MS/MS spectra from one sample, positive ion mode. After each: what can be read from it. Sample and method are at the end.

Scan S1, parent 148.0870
56.050(12)
66.034(172) [C4H4N+]
80.050(71) [C5H6N+]
94.065(13)
107.061(471) [C6H7N2+]
108.069(55) [C6H8N2+•]
121.076(82) [C7H9N2+]
125.071(24)
131.060(17)
133.063(14)
148.087(999) [C8H10N3+ precursor]
Which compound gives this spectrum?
The ion is C8H10N3+. Estimated probability 1.00. Observed at 11.8 min.

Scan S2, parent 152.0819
56.050(294) [C3H6N+]
58.066(152) [C3H8N+]
68.050(278) [C4H6N+]
69.045(117) [C3H5N2+]
69.993(117)
70.066(385) [C4H8N+]
81.045(162) [C4H5N2+]
82.066(224) [C5H8N+]
83.061(366) [C4H7N2+]
84.081(121) [C5H10N+]
88.005(372)
93.045(104) [C5H5N2+]
94.066(361) [C6H8N+]
95.061(349) [C5H7N2+]
96.081(145) [C6H10N+]
97.010(183)
97.076(521) [C5H9N2+]
107.061(103) [C6H7N2+]
108.081(96)
109.076(640) [C6H9N2+]
110.072(999) [C5H8N3+]
111.021(523)
111.056(191) [C5H7N2O+]
111.074(117)
111.080(200)
111.092(870)
112.076(87) [C6H10NO+]
112.083(327)
112.100(101)
115.964(139)
122.072(489) [C6H8N3+]
124.087(228) [C6H10N3+]
125.107(110)
134.071(123) [C7H8N3+]
135.092(530)
152.082(775) [C7H10N3O+ precursor]
Identity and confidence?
The ion is C7H10N3O+. Estimated probability 0.94. Observed at 11.7 min.

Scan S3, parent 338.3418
55.019(25)
55.055(295) [C4H7+]
57.071(323) [C4H9+]
67.055(94) [C5H7+]
69.071(438) [C5H9+]
71.086(187) [C5H11+]
72.081(24)
79.055(31) [C6H7+]
81.070(219) [C6H9+]
83.049(27)
83.086(362) [C6H11+]
85.102(85) [C6H13+]
86.061(80) [C4H8NO+]
93.070(93) [C7H9+]
95.086(219) [C7H11+]
97.065(116) [C6H9O+]
97.102(303) [C7H13+]
100.076(114) [C5H10NO+]
107.086(101) [C8H11+]
109.102(100) [C8H13+]
111.081(144) [C7H11O+]
111.117(121) [C8H15+]
114.092(43) [C6H12NO+]
121.102(38) [C9H13+]
123.117(40) [C9H15+]
125.096(39) [C8H13O+]
125.132(26) [C9H17+]
127.037(27)
128.107(27) [C7H14NO+]
135.117(143) [C10H15+]
149.133(96) [C11H17+]
163.148(38) [C12H19+]
170.156(22)
303.303(198)
321.314(288)
338.341(999) [C22H44NO+ precursor]
Annotation?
Lipid FA 22:1 amide (C22H43NO, [M+H]+), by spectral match. The chain is known only by its carbons and double bonds. Observed at 11.7 min.

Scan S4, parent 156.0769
56.050(90) [C3H6N+]
58.066(83) [C3H8N+]
59.061(54) [C2H7N2+]
60.045(35)
68.050(53) [C4H6N+]
69.045(794) [C3H5N2+]
69.070(27)
70.066(73) [C4H8N+]
71.061(33)
72.045(28)
72.081(80) [C4H10N+]
83.061(34)
84.056(27)
84.081(51) [C5H10N+]
85.040(80) [C3H5N2O+]
85.076(58) [C4H9N2+]
86.097(32)
97.076(150) [C5H9N2+]
98.048(399)
98.072(28)
98.097(178)
99.092(28)
110.072(999) [C5H8N3+]
111.092(75)
112.087(56) [C5H10N3+]
113.107(55)
114.066(118) [C4H8N3O+]
114.103(44)
115.106(39)
124.050(32)
138.102(44)
139.074(248) [C6H9N3O+•]
139.106(42)
139.123(108)
141.054(59)
156.077(472) [C6H10N3O2+ precursor]
Which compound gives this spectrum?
Ion C6H10N3O2+, likely [M+H]+ of C6H9N3O2; structure open. Estimated probability 0.85. Observed at 11.7 min.
Ranked candidates for C6H9N3O2 [M+H]+: histidine, NC(Cc1c[nH]cn1)C(=O)O 13% | 3-(1-Pyrazolyl)-alanine, NC(Cn1cccn1)C(=O)O 7% | 2-(pyrazol-1-ylamino)propanoic acid, CC(Nn1cccn1)C(=O)O 7% | not listed 73%

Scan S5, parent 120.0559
52.019(61) [C3H2N+]
66.034(40) [C4H4N+]
68.050(16)
79.030(153) [C4H3N2+]
80.038(45) [C4H4N2+•]
92.050(13)
93.045(301) [C5H5N2+]
102.092(87)
103.055(19)
111.056(13)
120.056(999) [C6H6N3+ precursor]
Identity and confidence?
The ion is C6H6N3+. Estimated probability 1.00. Observed at 11.9 min.

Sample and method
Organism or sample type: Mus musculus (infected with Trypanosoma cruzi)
Acquired on: Q Exactive
Study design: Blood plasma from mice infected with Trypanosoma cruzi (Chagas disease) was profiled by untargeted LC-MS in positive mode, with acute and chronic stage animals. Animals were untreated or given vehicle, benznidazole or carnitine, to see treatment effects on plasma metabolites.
Material: blood plasma
Latitude and longitude as deposited: 35.19 N, 97.44 W
Health: acute Chagas disease
Extract: methanol (100%)
Treatment: vehicle
Method: polar C18, positive mode, Q Exactive
Study: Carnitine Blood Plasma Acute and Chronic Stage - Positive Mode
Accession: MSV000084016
